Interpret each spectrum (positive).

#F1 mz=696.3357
vs over 70%: [696.331 [C32H47N7NaO9+ (precursor)]]
m 10 to 30%: [217.117 [C8H14N6Na+] 230.112 [C8H13N7Na+] 244.130 259.092 314.170 407.199 425.215 568.278 [C29H38N5O7+]]
w up to 10%: [110.067 137.079 147.116 173.129 [C8H17N2O2+] 181.105 211.146 226.115 [C5H16N5O5+] 229.156 [C14H22NaO+] 231.104 243.997 244.100 318.084 338.037 [C11H8N5O8+] 341.219 354.161 429.205 466.155 [C17H25N5NaO9+] 569.274 651.332]
Assignment: C32H47N7NaO9+; most likely C32H47N7O9 as [M+Na]+. No structure assigned. This ion alone may not settle the call. Confidence 0.92. Retention time: 163 s.

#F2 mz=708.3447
vs over 70%: [229.154]
m 10 to 30%: [186.124 [C8H16N3O2+] 230.113 230.163 244.127 245.117 [C15H17O3+] 259.088 [C14H12FN2O2+] 312.116 [C9H14N9O4+] 428.210 440.246]
w up to 10%: [116.074 212.138 214.118 215.138 227.100 231.112 263.136 [C10H15N8O+] 287.140 291.059 [C9H7N8O4+] 326.209 330.130 331.156 441.252 536.266 622.037 669.152 698.381 706.355]
Assignment: Level 4: C38H42FN9O4 | [M+H]+. Retention time: 237 s.

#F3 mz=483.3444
vs over 70%: [337.253 [C24H33O+] 412.284 [C26H38NO3+]]
s 30 to 70%: [319.243 [C24H31+]]
m 10 to 30%: [158.082 [C7H12NO3+] 209.135 213.162 225.160 [C12H21N2O2+] 227.141 227.180 [C17H23+] 241.157 338.257 413.286 430.291]
w up to 10%: [107.088 119.086 157.100 171.113 185.131 197.131 199.148 [C15H19+] 211.150 223.142 239.177 277.201 295.209 318.211 320.250 431.301]
Assignment: Level 3: C26H43NO6 | [M+NH4]+ | glycocholic acid or isomer | C1(O)CC2C(C(O)CC3CC(O)CCC32C)C2CCC(C(C)CCC(=O)NCC(=O)O)C12C. Retention time: 286 s.

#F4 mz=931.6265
vs over 70%: [430.295 [C26H40NO4+] 466.316 [C26H44NO6+]]
s 30 to 70%: [412.283 [C23H40O6+•] 448.306 [C26H42NO5+]]
m 10 to 30%: [337.250 413.287 431.301 449.304 [C30H41O3+] 467.322]
w up to 10%: [308.169 432.301 450.312 468.324]
Assignment: Composition C52H87N2O12+; not identified further. Confidence 1.00. Retention time: 287 s.

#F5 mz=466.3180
vs over 70%: [337.253 [C24H33O+] 412.285 [C26H38NO3+]]
s 30 to 70%: [158.081 [C7H12NO3+] 199.148 [C15H19+] 209.133 [C16H17+] 213.164 [C16H21+] 227.143 [C16H19O+] 227.179 [C17H23+] 319.242 [C24H31+]]
m 10 to 30%: [107.087 133.101 [C10H13+] 145.100 [C11H13+] 157.101 [C12H13+] 159.117 [C12H15+] 169.101 [C13H13+] 183.116 [C14H15+] 185.131 210.134 211.149 [C16H19+] 223.149 [C17H19+] 225.163 229.159 [C16H21O+] 241.195 [C18H25+] 293.225 295.241 320.243 338.258 413.289]
Assignment: [M+H]+ of glycocholic acid (C26H43NO6); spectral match. CC(CCC(=O)NCC(=O)O)C1CCC2C3C(O)CC4CC(O)CCC4(C)C3CC(O)C12C. Retention time: 287 s.

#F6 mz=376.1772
vs over 70%: [149.060 [C9H9O2+]]
m 10 to 30%: [105.034 [C7H5O+ benzoyl] 150.061]
w up to 10%: [107.036 151.064 195.179 299.207 331.962]
Assignment: Triethylene glycol dibenzoate, O=C(OCCOCCOCCOC(=O)c1ccccc1)c1ccccc1; C20H22O6, [M+NH4]+. No standard was run. Class: Benzene and substituted derivatives. Confidence 0.96. Retention time: 373 s.
Candidates for C20H22O6 [M+NH4]+, with the chance of each: Triethylene glycol dibenzoate, O=C(OCCOCCOCCOC(=O)c1ccccc1)c1ccccc1: 0.96; something else: 0.04

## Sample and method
Instrument: maXis
Sample: setting: bioreactor; treatment: Glycocholic acid; time: 3 h
Dataset: Bile Acid Bioreactor Samples
Repository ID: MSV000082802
